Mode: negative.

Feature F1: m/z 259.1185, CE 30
strong (>30%): 59.014 [C2H3O2-] 87.009 [C3H3O3-] 259.119 [precursor]
medium (5-30%): 73.030 [C3H5O2-] 99.045 [C5H7O2-] 153.021
-> Ion formula C12H19O6-; adduct and structure open. Elutes at 29.5 min.

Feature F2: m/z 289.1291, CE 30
strong (>30%): 59.014 [C2H3O2-] 113.061 [C6H9O2-]
medium (5-30%): 57.034 [C3H5O-] 87.087 220.748
-> Ion formula C13H21O7-; adduct and structure open. Elutes at 29.5 min.

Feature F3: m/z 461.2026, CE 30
strong (>30%): 59.014 [C2H3O2-] 99.045 [C5H7O2-]
medium (5-30%): 57.035 [C3H5O-] 150.985
-> Ion formula C21H33O11-; adduct and structure open. Elutes at 29.5 min.

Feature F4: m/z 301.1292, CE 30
strong (>30%): 59.014 [C2H3O2-]
medium (5-30%): 57.035 [C3H5O-] 87.008 [C3H3O3-] 170.195
-> Ion formula C14H21O7-; adduct and structure open. Elutes at 29.5 min.

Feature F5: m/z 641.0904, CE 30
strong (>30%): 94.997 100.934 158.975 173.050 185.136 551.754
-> No annotation. Elutes at 29.5 min.

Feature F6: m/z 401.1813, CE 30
strong (>30%): 59.014 [C2H3O2-] 87.008 [C3H3O3-] 155.147 345.062
medium (5-30%): 65.085
-> Ion formula C19H29O9-; adduct and structure open. Elutes at 29.5 min.

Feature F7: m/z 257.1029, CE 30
strong (>30%): 57.034 [C3H5O-] 83.903 87.009 [C3H3O3-] 153.093 [C9H13O2-] 257.104 [precursor]
-> Ion formula C12H17O6-; adduct and structure open. Elutes at 29.5 min.

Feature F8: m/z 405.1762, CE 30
strong (>30%): 59.014 [C2H3O2-]
medium (5-30%): 71.033 155.074 241.724
-> Ion formula C18H29O10-; adduct and structure open. Elutes at 29.5 min.

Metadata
Organism: Caenorhabditis elegans
MS platform: Thermo Orbitrap ID-X Tribrid
Preparation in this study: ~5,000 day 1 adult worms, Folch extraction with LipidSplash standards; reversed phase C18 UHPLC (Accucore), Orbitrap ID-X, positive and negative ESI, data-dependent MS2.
Time: day 1 adult
Material: whole worms (day 1 adults)
Medium: NGM plates with OP50, 51 mM NaCl
Method: negative mode lipidomics, C18
Genotype: wild type
Project: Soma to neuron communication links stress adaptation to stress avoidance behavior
